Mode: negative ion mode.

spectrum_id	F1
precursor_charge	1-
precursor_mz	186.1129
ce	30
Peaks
[54.0697 2.13],
[61.9869 3.27],
[97.0654 2.67],
[115.9196 5.66],
[125.0961 71.04] C8H13O- loss of CH3NO2,
[128.0345 2.74],
[139.8720 4.51],
[186.1130 100.00] C9H16NO3- precursor
Interpretation: C9H16NO3-; most likely C9H17NO3 as [M-H]-. No structure assigned. Likely class: Fatty Acyls. Estimated probability 0.99. Observed at 14.6 min.
Structure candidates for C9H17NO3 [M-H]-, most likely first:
- 0.60 9-amino-9-oxononanoic acid, NC(=O)CCCCCCCC(=O)O
- 0.04 8-amino-2-methyl-8-oxooctanoic acid, CC(CCCCCC(N)=O)C(=O)O
- 0.36 not listed

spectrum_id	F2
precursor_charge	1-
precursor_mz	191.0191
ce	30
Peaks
[57.0331 2.01] C3H5O-,
[85.0282 26.90] C4H5O2-,
[87.0076 38.26] C3H3O3-,
[102.9474 5.02],
[111.0076 100.00] C5H3O3- loss of CH4O4,
[129.0181 8.62] C5H5O4- loss of CH2O3,
[191.0186 19.30] C6H7O7- precursor
Interpretation: C6H8O7, seen as [M-H]-. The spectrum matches Citric acid, O=C(O)CC(O)(CC(=O)O)C(=O)O (MSI level 2). Class: Carboxylic acids and derivatives. Observed at 14.5 min.

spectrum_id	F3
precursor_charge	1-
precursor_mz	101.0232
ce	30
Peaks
[59.0126 82.66] C2H3O2- loss of C2H2O,
[73.0282 100.00] C3H5O2- loss of CO,
[101.0227 53.94] C4H5O3- precursor
Interpretation: The ion is C4H5O3-. Estimated probability 0.91. Observed at 14.5 min.

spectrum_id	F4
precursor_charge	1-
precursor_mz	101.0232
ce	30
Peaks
[59.0124 73.30] C2H3O2- loss of C2H2O,
[73.0281 100.00] C3H5O2- loss of CO
Interpretation: The ion is C4H5O3-. Estimated probability 0.91. Observed at 14.8 min.

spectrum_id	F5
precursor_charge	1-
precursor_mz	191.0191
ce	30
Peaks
[57.0333 4.27] C3H5O-,
[85.0282 18.42] C4H5O2-,
[87.0075 35.99] C3H3O3-,
[102.9476 4.94],
[111.0076 100.00] C5H3O3- loss of CH4O4,
[129.0185 8.52] C5H5O4- loss of CH2O3,
[191.0192 17.97] C6H7O7- precursor
Interpretation: Citric acid, C6H8O7, [M-H]-, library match (level 2). SMILES O=C(O)CC(O)(CC(=O)O)C(=O)O. Compound class: Carboxylic acids and derivatives. Observed at 14.6 min.

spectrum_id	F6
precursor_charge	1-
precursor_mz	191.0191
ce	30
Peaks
[57.0333 2.49] C3H5O-,
[85.0283 24.08] C4H5O2-,
[87.0074 39.53] C3H3O3-,
[102.9473 5.62],
[111.0076 100.00] C5H3O3- loss of CH4O4,
[129.0182 7.30] C5H5O4- loss of CH2O3,
[191.0190 18.21] C6H7O7- precursor
Interpretation: [M-H]- of Citric acid (C6H8O7); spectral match. O=C(O)CC(O)(CC(=O)O)C(=O)O. (Organic acids and derivatives / Carboxylic acids and derivatives). Observed at 14.7 min.

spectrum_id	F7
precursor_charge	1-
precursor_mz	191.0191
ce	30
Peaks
[57.0333 5.23] C3H5O-,
[85.0282 22.01] C4H5O2-,
[87.0076 38.87] C3H3O3-,
[102.9475 5.09],
[111.0076 100.00] C5H3O3- loss of CH4O4,
[129.0180 8.58] C5H5O4- loss of CH2O3,
[191.0191 14.55] C6H7O7- precursor
Interpretation: [M-H]-, C6H8O7, O=C(O)CC(O)(CC(=O)O)C(=O)O, Citric acid [level 2]. Observed at 14.6 min.

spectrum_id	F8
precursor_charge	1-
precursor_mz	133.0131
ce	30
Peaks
[71.0126 58.27] C3H3O2- loss of CH2O3,
[115.0026 100.00] C4H3O4- loss of H2O,
[133.0127 15.81] C4H5O5- precursor
Interpretation: The ion is C4H5O5-. Estimated probability 0.92. Observed at 14.4 min.

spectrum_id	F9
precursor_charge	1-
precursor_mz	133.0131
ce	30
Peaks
[51.0721 8.30],
[53.9045 9.05],
[53.9999 10.20],
[71.0126 62.49] C3H3O2- loss of CH2O3,
[98.1291 9.54],
[115.0027 100.00] C4H3O4- loss of H2O,
[133.0133 23.70] C4H5O5- precursor
Interpretation: The ion is C4H5O5-. Estimated probability 0.92. Observed at 14.7 min.

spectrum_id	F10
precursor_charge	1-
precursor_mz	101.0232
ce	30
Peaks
[59.0125 23.77] C2H3O2- loss of C2H2O,
[73.0283 100.00] C3H5O2- loss of CO,
[101.0233 24.54] C4H5O3- precursor
Interpretation: The ion is C4H5O3-. Estimated probability 0.91. Observed at 14.4 min.

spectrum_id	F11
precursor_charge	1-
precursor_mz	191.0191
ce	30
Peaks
[57.0333 3.58] C3H5O-,
[85.0283 24.26] C4H5O2-,
[87.0075 39.31] C3H3O3-,
[102.9479 5.03],
[111.0076 100.00] C5H3O3- loss of CH4O4,
[129.0182 7.35] C5H5O4- loss of CH2O3,
[191.0191 17.03] C6H7O7- precursor
Interpretation: Level 2: Citric acid | C6H8O7 | [M-H]- | C(O)(CC(=O)O)(CC(=O)O)C(=O)O. Compound class: Organic acids and derivatives > Carboxylic acids and derivatives. Observed at 14.7 min.

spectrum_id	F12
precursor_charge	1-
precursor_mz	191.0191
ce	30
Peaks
[57.0334 5.09] C3H5O-,
[85.0282 25.46] C4H5O2-,
[87.0075 36.96] C3H3O3-,
[102.9476 2.17],
[111.0076 100.00] C5H3O3- loss of CH4O4,
[129.0185 6.48] C5H5O4- loss of CH2O3,
[173.0090 3.78],
[191.0193 18.01] C6H7O7- precursor
Interpretation: [M-H]- of Citric acid (C6H8O7); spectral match. O=C(O)CC(O)(CC(=O)O)C(=O)O. Observed at 14.4 min.

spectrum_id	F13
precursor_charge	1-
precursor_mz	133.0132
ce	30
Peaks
[71.0125 80.86] C3H3O2- loss of CH2O3,
[72.9918 16.82] C2HO3- loss of C2H4O2,
[111.9878 10.42],
[115.0023 100.00] C4H3O4- loss of H2O,
[133.0137 26.76] C4H5O5- precursor
Interpretation: The ion is C4H5O5-. Estimated probability 0.92. Observed at 14.6 min.

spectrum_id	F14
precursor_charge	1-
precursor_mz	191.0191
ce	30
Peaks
[57.0334 5.04] C3H5O-,
[85.0282 24.15] C4H5O2-,
[87.0075 39.31] C3H3O3-,
[102.9476 2.19],
[111.0076 100.00] C5H3O3- loss of CH4O4,
[129.0183 7.11] C5H5O4- loss of CH2O3,
[191.0189 14.29] C6H7O7- precursor
Interpretation: [M-H]- of Citric acid (C6H8O7); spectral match. O=C(O)CC(O)(CC(=O)O)C(=O)O. (Organic acids and derivatives / Carboxylic acids and derivatives). Observed at 14.4 min.

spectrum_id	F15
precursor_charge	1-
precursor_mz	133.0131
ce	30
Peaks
[71.0125 45.34] C3H3O2- loss of CH2O3,
[115.0026 100.00] C4H3O4- loss of H2O,
[133.0134 10.77] C4H5O5- precursor
Interpretation: The ion is C4H5O5-. Estimated probability 0.92. Observed at 14.8 min.

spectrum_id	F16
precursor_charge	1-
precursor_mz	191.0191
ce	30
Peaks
[57.0332 5.52] C3H5O-,
[85.0283 24.23] C4H5O2-,
[87.0075 43.09] C3H3O3-,
[102.9475 4.07],
[111.0076 100.00] C5H3O3- loss of CH4O4,
[129.0181 8.92] C5H5O4- loss of CH2O3,
[191.0189 17.83] C6H7O7- precursor
Interpretation: [M-H]- of Citric acid (C6H8O7); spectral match. O=C(O)C(O)(CC(=O)O)CC(=O)O. Observed at 14.5 min.

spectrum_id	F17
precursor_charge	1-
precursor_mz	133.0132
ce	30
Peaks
[70.8935 10.32],
[71.0126 94.57] C3H3O2- loss of CH2O3,
[113.0066 9.05],
[115.0028 100.00] C4H3O4- loss of H2O,
[130.1564 10.83],
[133.0137 15.04] C4H5O5- precursor
Interpretation: The ion is C4H5O5-. Estimated probability 1.00. Observed at 14.6 min.

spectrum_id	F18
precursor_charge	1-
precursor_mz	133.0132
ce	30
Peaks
[71.0126 60.99] C3H3O2- loss of CH2O3,
[72.9918 12.19] C2HO3- loss of C2H4O2,
[89.0233 8.61] C3H5O3- loss of CO2,
[115.0025 100.00] C4H3O4- loss of H2O,
[133.0135 12.71] C4H5O5- precursor
Interpretation: The ion is C4H5O5-. Estimated probability 0.92. Observed at 14.5 min.

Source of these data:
Species: Arabidopsis thaliana
Mass spectrometer: Thermo Q Exactive HF hybrid Orbitrap
Material: plant tissue
Method: HILIC amide, negative mode
Dataset: Arabidopsis Nit1 knockout metabolomics
